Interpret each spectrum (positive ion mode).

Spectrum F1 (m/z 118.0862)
strong (>30%): 58.065 [C3H8N+ loss of C2H4O2]
medium (5-30%): 50.015 51.938 55.934 56.050 [C3H6N+ loss of C2H6O2] 66.024 72.933 73.938
Composition C5H12NO2+; not identified further. RT 0.1 min.

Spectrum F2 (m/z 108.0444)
strong (>30%): 50.016
medium (5-30%): 51.023 [C4H3+ loss of C2H3NO] 52.019 53.997 [C2NO+ loss of C4H6] 55.030 61.007 62.015 75.006 76.019
Composition C6H6NO+; not identified further. RT 0.3 min.

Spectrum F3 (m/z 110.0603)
strong (>30%): 50.014 53.996 [C2NO+ loss of C4H8] 61.008 80.051 [C5H6N+ loss of CH2O]
medium (5-30%): 52.020 53.014 65.027 75.007
C6H8NO+; most likely C6H7NO as [M+H]+. No structure assigned. RT 0.3 min.

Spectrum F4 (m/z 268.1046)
strong (>30%): 92.024 [C4H2N3+ loss of C6H12N2O4] 119.035 [C5H3N4+ loss of C5H11NO4]
medium (5-30%): 55.017 55.030 [C2H3N2+] 65.013 [C3HN2+] 66.013 67.028 [C3H3N2+] 71.013 [C3H3O2+ loss of C7H11N5O2] 78.034 82.040 93.027 94.042 109.049 120.037 136.059
weak (<5%): 53.012 57.036 84.078
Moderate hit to Adenosine, Nc1ncnc2c1ncn2C1OC(CO)C(O)C1O; C10H13N5O4 as [M+H]+. The formula is firmer than the structure. Compound class: Nucleosides, nucleotides, and analogues / Purine nucleosides. RT 0.4 min.

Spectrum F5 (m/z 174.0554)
strong (>30%): 51.023 [C4H3+ loss of C6H5NO2] 77.038 [C6H5+ loss of C4H3NO2]
medium (5-30%): 50.016 52.028 65.037 74.014 75.023 76.032 78.045 89.039 [C7H5+ loss of C3H3NO2] 90.047 102.045
weak (<5%): 62.017 63.022 91.051
Composition C10H8NO2+; not identified further. RT 0.5 min.

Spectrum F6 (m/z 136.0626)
strong (>30%): 51.010 65.013 [C3HN2+ loss of C2H5N3]
medium (5-30%): 51.022 52.014 53.039 53.940 55.028 [C2H3N2+ loss of C3H3N3] 74.012 76.004 79.042 93.056
weak (<5%): 53.014
Composition C5H6N5+; not identified further. May be an in-source fragment. RT 0.5 min.

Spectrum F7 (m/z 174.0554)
strong (>30%): 51.023 [C4H3+ loss of C6H5NO2] 77.039 [C6H5+ loss of C4H3NO2]
medium (5-30%): 50.015 52.028 63.022 [C5H3+ loss of C5H5NO2] 65.039 [C5H5+ loss of C5H3NO2] 74.014 75.022 76.030 78.044 94.061 102.045 127.042
weak (<5%): 88.024 91.053 [C7H7+ loss of C3HNO2] 93.056 103.040 131.065
Composition C10H8NO2+; not identified further. RT 0.5 min.

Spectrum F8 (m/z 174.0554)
strong (>30%): 51.023 [C4H3+ loss of C6H5NO2] 77.038 [C6H5+ loss of C4H3NO2]
medium (5-30%): 50.015 52.027 63.023 [C5H3+ loss of C5H5NO2] 65.039 [C5H5+ loss of C5H3NO2] 75.022 76.030 78.042 90.045 102.045
weak (<5%): 74.015 92.049 94.067 100.017 103.039 103.052 128.049
Composition C10H8NO2+; not identified further. RT 0.5 min.

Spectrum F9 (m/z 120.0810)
strong (>30%): 50.003 [C3N+ loss of C5H10] 51.009
medium (5-30%): 60.991 62.000 63.007 65.019 72.990 77.019 78.014
Composition C8H10N+; not identified further. RT 0.6 min.

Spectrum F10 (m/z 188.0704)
strong (>30%): 51.022 [C4H3+ loss of C7H7NO2] 63.023 [C5H3+ loss of C6H7NO2] 65.038 [C5H5+ loss of C6H5NO2] 77.039 [C6H5+ loss of C5H5NO2] 89.038 [C7H5+ loss of C4H5NO2] 115.053 [C9H7+ loss of C2H3NO2]
medium (5-30%): 53.039 [C4H5+ loss of C7H5NO2] 54.035 [C3H4N+ loss of C8H6O2] 55.934 64.030 69.043 75.024 87.025 90.048 91.053 [C7H7+ loss of C4H3NO2] 103.054 [C8H7+ loss of C3H3NO2] 113.039 [C9H5+ loss of C2H5NO2] 130.064 [C9H8N+ loss of C2H2O2]
Composition C11H10NO2+; not identified further. RT 0.8 min.

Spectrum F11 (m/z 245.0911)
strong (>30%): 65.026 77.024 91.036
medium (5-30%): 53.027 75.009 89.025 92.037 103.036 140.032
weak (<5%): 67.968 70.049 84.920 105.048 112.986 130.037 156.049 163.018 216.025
Unknown. RT 0.8 min.

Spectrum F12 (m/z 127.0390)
strong (>30%): 51.022 [C4H3+ loss of C2H4O3] 74.013
medium (5-30%): 50.015 53.040 [C4H5+ loss of C2H2O3] 77.040
weak (<5%): 52.032
Composition C6H7O3+; not identified further. RT 0.9 min.

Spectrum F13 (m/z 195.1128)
strong (>30%): 70.066 [C4H8N+ loss of C6H7NO2]
medium (5-30%): 55.014 55.934 56.016 68.048 [C4H6N+ loss of C6H9NO2] 71.060 [C3H7N2+ loss of C7H8O2] 77.040 [C6H5+ loss of C4H10N2O2] 80.048 89.039 [C7H5+ loss of C3H10N2O2] 152.060
weak (<5%): 87.023 99.024 110.014
Composition C10H15N2O2+; not identified further. RT 0.9 min.
Ranked candidates for C10H14N2O2 [M+H]+: O=C1C2CCCN2C(=O)C2CCCN12 0.41; C=CCC1NC(=O)C2CCCN2C1=O 0.05; not listed 0.54

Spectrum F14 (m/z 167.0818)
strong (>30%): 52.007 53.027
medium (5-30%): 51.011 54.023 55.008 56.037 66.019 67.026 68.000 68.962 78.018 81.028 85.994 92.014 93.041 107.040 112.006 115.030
Unassigned. RT 0.9 min.

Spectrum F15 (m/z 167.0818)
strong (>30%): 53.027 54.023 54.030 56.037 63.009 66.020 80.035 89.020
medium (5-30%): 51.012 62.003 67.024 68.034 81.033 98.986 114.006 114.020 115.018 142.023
Not annotated. RT 1.0 min.

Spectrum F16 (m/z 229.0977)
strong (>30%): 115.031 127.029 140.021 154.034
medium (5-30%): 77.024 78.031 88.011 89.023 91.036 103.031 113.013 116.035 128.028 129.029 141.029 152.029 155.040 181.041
Unassigned. RT 1.0 min.

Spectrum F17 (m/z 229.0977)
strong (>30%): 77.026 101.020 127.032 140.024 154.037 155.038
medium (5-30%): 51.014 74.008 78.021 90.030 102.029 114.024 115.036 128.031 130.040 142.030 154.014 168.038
Unknown. RT 1.0 min.

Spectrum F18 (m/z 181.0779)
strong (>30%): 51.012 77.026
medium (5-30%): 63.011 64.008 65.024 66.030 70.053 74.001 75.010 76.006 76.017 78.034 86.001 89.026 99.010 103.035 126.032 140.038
No confident match or formula. RT 1.0 min.

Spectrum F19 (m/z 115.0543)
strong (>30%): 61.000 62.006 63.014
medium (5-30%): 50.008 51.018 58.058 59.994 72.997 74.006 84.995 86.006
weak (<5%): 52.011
No confident match or formula. RT 1.1 min.

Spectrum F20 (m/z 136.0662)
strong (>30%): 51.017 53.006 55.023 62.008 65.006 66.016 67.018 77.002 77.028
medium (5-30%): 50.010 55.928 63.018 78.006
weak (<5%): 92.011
Not annotated. RT 1.1 min.

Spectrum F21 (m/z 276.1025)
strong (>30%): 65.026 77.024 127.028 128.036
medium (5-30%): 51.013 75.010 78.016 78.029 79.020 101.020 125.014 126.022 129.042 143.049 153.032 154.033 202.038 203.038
Not annotated. RT 1.2 min.

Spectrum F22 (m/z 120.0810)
strong (>30%): 50.003 [C3N+ loss of C5H10] 51.010
medium (5-30%): 65.022 73.996 77.019 90.017
weak (<5%): 61.997
Composition C8H10N+; not identified further. RT 1.2 min.

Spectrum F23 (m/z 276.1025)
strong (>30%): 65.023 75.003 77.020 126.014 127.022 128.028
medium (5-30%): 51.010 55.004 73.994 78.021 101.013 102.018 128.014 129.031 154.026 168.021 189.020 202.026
Unknown. RT 1.2 min.

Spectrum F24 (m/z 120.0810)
strong (>30%): 50.001 [C3N+ loss of C5H10] 51.009
medium (5-30%): 52.013 61.999 65.021 73.999 75.001
weak (<5%): 63.006 71.970 85.990
Composition C8H10N+; not identified further. RT 1.3 min.

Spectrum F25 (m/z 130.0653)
strong (>30%): 50.015 51.023 [C4H3+ loss of C5H5N]
medium (5-30%): 52.026 62.016 63.022 [C5H3+ loss of C4H5N] 74.015 75.019 77.040
C9H7N, seen as [M+H]+. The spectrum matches Quinoline, c1ccc2ncccc2c1 (MSI level 2). (Organoheterocyclic compounds > Quinolines and derivatives). RT 1.3 min.

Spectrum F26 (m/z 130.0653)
strong (>30%): 51.023 [C4H3+ loss of C5H5N]
medium (5-30%): 50.014 63.024 [C5H3+ loss of C4H5N] 74.015 77.037 [C6H5+ phenyl] 90.043
weak (<5%): 52.025 62.013 75.024 76.027 89.039
[M+H]+, C9H7N, c1ccc2ncccc2c1, Quinoline [level 2] No standard was run, so an isomer is possible. Belongs to Quinolines and derivatives. RT 1.3 min.

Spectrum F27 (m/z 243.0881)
strong (>30%): 77.039 [C6H5+ loss of C6H6N4O2]
medium (5-30%): 51.022 [C4H3+ loss of C8H8N4O2] 65.039 [C5H5+ loss of C7H6N4O2] 70.065 76.031 78.041 89.039 [C7H5+ loss of C5H6N4O2] 91.054 [C7H7+ loss of C5H4N4O2] 102.035 [C7H4N+ loss of C5H7N3O2] 103.053 [C8H7+ loss of C4H4N4O2] 104.049 [C7H6N+ loss of C5H5N3O2] 115.055 116.050 [C8H6N+ loss of C4H5N3O2] 117.055 118.072
weak (<5%): 55.055 75.023 97.074
[M+H]+ of C12H10N4O2. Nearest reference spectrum lumichrome, Cc1cc2nc3nc(O)nc(O)c3nc2cc1C; the fit is partial, so an isomer is as likely. Class: Organoheterocyclic compounds / Pteridines and derivatives. RT 1.3 min.

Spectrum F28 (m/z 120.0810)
strong (>30%): 50.002 [C3N+ loss of C5H10] 51.009
medium (5-30%): 52.013 61.997 63.005
weak (<5%): 59.983 65.019 73.993 75.001 76.011 91.029
Composition C8H10N+; not identified further. RT 1.3 min.

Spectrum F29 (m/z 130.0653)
strong (>30%): 51.023 [C4H3+ loss of C5H5N]
medium (5-30%): 50.015 77.039 [C6H5+ phenyl]
weak (<5%): 52.026 61.007 62.015 63.023 [C5H3+ loss of C4H5N] 74.016 76.023 86.011
Putatively Quinoline (C9H7N, [M+H]+): c1ccc2ncccc2c1. (Organoheterocyclic compounds > Quinolines and derivatives). RT 1.4 min.

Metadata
Source: Antarctic bacteria
Instrument: Agilent QTOF
Preparation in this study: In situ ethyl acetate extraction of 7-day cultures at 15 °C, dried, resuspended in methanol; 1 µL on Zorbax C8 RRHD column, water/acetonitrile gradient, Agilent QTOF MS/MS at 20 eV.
Run details: medium: M2
Project: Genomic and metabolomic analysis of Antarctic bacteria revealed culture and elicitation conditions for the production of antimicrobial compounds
